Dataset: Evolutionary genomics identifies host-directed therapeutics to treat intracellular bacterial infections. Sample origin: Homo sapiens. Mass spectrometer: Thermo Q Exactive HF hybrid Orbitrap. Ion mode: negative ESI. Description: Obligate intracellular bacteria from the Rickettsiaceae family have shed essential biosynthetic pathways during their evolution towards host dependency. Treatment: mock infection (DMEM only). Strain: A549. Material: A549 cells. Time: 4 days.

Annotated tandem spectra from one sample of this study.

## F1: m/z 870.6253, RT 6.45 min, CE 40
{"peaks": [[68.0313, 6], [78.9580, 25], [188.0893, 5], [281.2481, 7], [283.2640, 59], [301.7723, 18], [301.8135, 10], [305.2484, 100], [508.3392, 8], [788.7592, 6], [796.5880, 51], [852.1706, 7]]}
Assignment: PC 18:0_20:3, C46H86NO8P, [M+CH3COO]-; phosphatidylcholine by its class-specific fragments.
Assigned peaks: 78.9580 O3P-; 281.2481 C18H33O2-; 283.2640 C18H35O2-; 305.2484 C20H33O2-; 508.3392 C25H51NO7P-

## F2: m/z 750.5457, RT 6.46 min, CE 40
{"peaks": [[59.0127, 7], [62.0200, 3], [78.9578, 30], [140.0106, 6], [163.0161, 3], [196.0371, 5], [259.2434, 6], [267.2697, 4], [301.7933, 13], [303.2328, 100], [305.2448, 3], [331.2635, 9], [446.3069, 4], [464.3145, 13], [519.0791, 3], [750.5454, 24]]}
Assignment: C43H77NO7P-; most likely C43H78NO7P as [M-H]-. No structure assigned. Confidence 0.98.
Assigned peaks: 140.0106 C2H7NO4P-; 196.0371 C5H11NO5P-; 259.2434 C19H31-; 267.2697 C18H35O-; 303.2328 C20H31O2-; 331.2635 C22H35O2-; 464.3145 C23H47NO6P-; 750.5454 C43H77NO7P- precursor

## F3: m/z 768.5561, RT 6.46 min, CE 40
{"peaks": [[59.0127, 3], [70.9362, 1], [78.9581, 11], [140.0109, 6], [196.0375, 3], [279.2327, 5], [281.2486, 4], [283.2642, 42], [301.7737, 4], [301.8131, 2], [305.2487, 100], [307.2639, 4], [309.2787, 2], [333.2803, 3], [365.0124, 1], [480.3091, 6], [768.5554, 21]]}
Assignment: [M-H]- of PE 18:0_20:3, C43H80NO8P (rule-based lipid annotation). Chain lengths come from the fragments; sn-positions and double-bond positions are open.
Assigned peaks: 78.9581 O3P-; 140.0109 C2H7NO4P-; 279.2327 C18H31O2-; 283.2642 C18H35O2-; 305.2487 C20H33O2-; 307.2639 C20H35O2-; 480.3091 C23H47NO7P-; 768.5554 C43H79NO8P- precursor

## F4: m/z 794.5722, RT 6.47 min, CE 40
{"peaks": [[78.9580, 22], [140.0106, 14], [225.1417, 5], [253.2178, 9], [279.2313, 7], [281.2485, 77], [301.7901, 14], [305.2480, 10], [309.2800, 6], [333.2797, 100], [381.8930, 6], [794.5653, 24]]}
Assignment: Lipid: PE 18:1_22:3 (C45H82NO8P, [M-H]-).
Assigned peaks: 78.9580 O3P-; 140.0106 C6H4O4-•; 253.2178 C16H29O2-; 281.2485 C18H33O2-; 305.2480 C20H33O2-; 309.2800 C20H37O2-; 333.2797 C22H37O2-; 794.5653 C45H81NO8P- precursor

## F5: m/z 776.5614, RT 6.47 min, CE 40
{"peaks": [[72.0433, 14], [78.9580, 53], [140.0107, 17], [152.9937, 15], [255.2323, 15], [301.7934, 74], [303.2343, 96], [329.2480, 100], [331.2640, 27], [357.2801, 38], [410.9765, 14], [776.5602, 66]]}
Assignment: [M-H]- of PE O-40:6, C45H80NO7P. Confidence 0.94.
Assigned peaks: 78.9580 O3P-; 140.0107 C2H7NO4P-; 255.2323 C16H31O2-; 329.2480 C22H33O2-; 331.2640 C22H35O2-; 357.2801 C24H37O2-; 776.5602 C45H79NO7P- precursor

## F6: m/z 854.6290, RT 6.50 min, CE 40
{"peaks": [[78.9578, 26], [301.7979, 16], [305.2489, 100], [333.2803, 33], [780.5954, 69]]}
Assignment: C48H89NO9P-; most likely C46H86NO7P as [M+CH3COO]-. No structure assigned. Likely class: Glycerophospholipids. Confidence 0.91.
Assigned peaks: 305.2489 C20H33O2-; 333.2803 C22H37O2-

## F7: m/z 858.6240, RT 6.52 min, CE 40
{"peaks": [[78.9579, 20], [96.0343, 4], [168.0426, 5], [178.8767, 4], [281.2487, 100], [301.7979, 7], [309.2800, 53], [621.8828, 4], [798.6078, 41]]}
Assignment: C47H89NO10P-; most likely C46H88NO8P as [M+HCOO]-. No structure assigned. Confidence 0.95.
Assigned peaks: 168.0426 C4H11NO4P-; 281.2487 C18H33O2-; 309.2800 C20H37O2-

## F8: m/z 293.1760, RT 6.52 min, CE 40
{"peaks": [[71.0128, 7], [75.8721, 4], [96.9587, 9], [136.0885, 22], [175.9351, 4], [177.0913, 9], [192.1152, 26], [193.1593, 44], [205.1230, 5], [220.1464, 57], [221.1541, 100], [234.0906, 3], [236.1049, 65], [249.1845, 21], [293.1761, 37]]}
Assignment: Formula only (level 4): ion C17H25O4-; adduct uncertain.
Assigned peaks: 71.0128 C3H3O2-; 136.0885 C9H12O-•; 177.0913 C11H13O2- loss of C6H12O2; 192.1152 C12H16O2-•; 193.1593 C13H21O- loss of C4H4O3; 205.1230 C13H17O2- loss of C4H8O2; 220.1464 C14H20O2-•; 221.1541 C14H21O2- loss of C3H4O2; 236.1049 C13H16O4-•; 293.1761 C17H25O4- precursor

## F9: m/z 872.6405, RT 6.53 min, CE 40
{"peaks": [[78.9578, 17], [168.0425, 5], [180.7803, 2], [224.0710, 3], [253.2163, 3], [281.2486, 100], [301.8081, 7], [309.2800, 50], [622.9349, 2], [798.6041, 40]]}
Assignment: phosphatidylcholine; PC 18:1_20:1; C46H88NO8P; [M+CH3COO]-.
Assigned peaks: 168.0425 C4H11NO4P-; 281.2486 C18H33O2-; 309.2800 C20H37O2-

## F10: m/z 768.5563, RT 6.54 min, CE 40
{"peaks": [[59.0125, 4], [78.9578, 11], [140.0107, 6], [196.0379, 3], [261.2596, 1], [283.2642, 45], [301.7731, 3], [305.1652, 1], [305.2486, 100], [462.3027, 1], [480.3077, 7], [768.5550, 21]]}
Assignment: Lipid: PE 18:0_20:3 (C43H80NO8P, [M-H]-).
Assigned peaks: 140.0107 C2H7NO4P-; 283.2642 C18H35O2-; 305.2486 C20H33O2-; 480.3077 C23H47NO7P-; 768.5550 C43H79NO8P- precursor

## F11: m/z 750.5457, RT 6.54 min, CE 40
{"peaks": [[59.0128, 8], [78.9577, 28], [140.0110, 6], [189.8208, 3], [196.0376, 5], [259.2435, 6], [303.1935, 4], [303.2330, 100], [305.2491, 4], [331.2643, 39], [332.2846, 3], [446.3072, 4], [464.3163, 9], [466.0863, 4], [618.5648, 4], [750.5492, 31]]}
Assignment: C43H77NO7P-; most likely C43H78NO7P as [M-H]-. No structure assigned. Likely class: Glycerophospholipids. Confidence 0.95.
Assigned peaks: 59.0128 C2H3O2-; 140.0110 C2H7NO4P-; 196.0376 C5H11NO5P-; 259.2435 C19H31-; 303.2330 C20H31O2-; 305.2491 C20H33O2-; 331.2643 C22H35O2-; 750.5492 C43H77NO7P- precursor

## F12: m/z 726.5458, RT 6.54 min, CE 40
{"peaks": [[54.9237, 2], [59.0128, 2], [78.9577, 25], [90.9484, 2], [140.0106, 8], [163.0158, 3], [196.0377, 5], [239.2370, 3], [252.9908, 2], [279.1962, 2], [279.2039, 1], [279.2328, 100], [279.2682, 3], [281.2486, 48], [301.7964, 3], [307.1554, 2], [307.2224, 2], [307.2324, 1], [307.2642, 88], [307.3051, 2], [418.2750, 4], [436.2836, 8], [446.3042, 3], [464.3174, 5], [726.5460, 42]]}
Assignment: C41H77NO7P-; most likely C41H78NO7P as [M-H]-. No structure assigned. Likely class: Glycerophospholipids. Confidence 0.97.
Assigned peaks: 140.0106 C2H7NO4P-; 196.0377 C5H11NO5P-; 279.2328 C18H31O2-; 281.2486 C18H33O2-; 307.2642 C20H35O2-; 436.2836 C21H43NO6P-; 726.5460 C41H77NO7P- precursor

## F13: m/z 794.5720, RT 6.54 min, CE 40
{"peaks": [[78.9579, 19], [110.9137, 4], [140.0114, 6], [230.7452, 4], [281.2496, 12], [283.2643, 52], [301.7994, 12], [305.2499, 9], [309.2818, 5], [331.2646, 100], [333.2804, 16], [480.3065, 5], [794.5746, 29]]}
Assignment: Level 3: PE 18:0_22:4 | C45H82NO8P | [M-H]-.
Assigned peaks: 140.0114 C2H7NO4P-; 283.2643 C18H35O2-; 331.2646 C22H35O2-; 333.2804 C22H37O2-; 794.5746 C45H81NO8P- precursor

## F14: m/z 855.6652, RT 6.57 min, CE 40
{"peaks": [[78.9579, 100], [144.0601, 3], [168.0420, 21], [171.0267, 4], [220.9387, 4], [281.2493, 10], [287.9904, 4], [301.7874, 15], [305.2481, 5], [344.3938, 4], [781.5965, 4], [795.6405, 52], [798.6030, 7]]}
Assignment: [M+HCOO]- of SM 42:3;O2, C47H91N2O6P. Confidence 0.94.
Assigned peaks: 78.9579 O3P-; 168.0420 C4H11NO4P-; 305.2481 C20H33O2-

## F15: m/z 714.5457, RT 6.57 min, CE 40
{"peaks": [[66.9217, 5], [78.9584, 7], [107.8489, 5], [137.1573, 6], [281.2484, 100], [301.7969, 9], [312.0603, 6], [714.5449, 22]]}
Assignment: C40H77NO7P-; most likely C40H78NO7P as [M-H]-. No structure assigned. Confidence 0.96.
Assigned peaks: 78.9584 O3P-; 281.2484 C18H33O2-; 714.5449 C40H77NO7P- precursor

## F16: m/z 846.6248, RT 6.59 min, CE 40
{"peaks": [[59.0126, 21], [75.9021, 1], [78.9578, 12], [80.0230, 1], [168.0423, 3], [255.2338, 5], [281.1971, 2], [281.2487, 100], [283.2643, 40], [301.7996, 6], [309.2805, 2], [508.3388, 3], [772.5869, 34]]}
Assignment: phosphatidylcholine; PC 18:0_18:1; C44H86NO8P; [M+CH3COO]-.
Assigned peaks: 281.2487 C18H33O2-; 283.2643 C18H35O2-; 772.5869 C43H83NO8P- loss of C3H6O2

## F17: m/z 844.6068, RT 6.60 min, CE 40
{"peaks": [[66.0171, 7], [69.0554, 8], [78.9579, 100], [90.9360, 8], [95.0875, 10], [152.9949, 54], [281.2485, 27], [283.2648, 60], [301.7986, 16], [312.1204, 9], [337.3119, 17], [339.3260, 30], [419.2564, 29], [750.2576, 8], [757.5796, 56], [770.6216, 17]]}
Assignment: C46H87NO10P-; most likely C46H88NO10P as [M-H]-. No structure assigned. Likely class: Glycerophospholipids. Confidence 0.97.
Assigned peaks: 78.9579 O3P-; 152.9949 C3H6O5P-; 281.2485 C18H33O2-; 283.2648 C18H35O2-; 312.1204 C11H23NO7P-; 339.3260 C22H43O2-; 419.2564 C21H40O6P-

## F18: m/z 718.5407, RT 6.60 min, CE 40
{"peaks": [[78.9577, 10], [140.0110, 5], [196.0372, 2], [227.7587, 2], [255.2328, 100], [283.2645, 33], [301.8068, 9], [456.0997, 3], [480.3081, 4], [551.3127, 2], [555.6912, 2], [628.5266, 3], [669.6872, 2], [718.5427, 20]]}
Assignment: phosphatidylethanolamine; PE 16:0_18:0; C39H78NO8P; [M-H]-. Branching and the place of the chain on the backbone are not determined.
Assigned peaks: 140.0110 C2H7NO4P-; 255.2328 C16H31O2-; 283.2645 C18H35O2-; 718.5427 C39H77NO8P- precursor
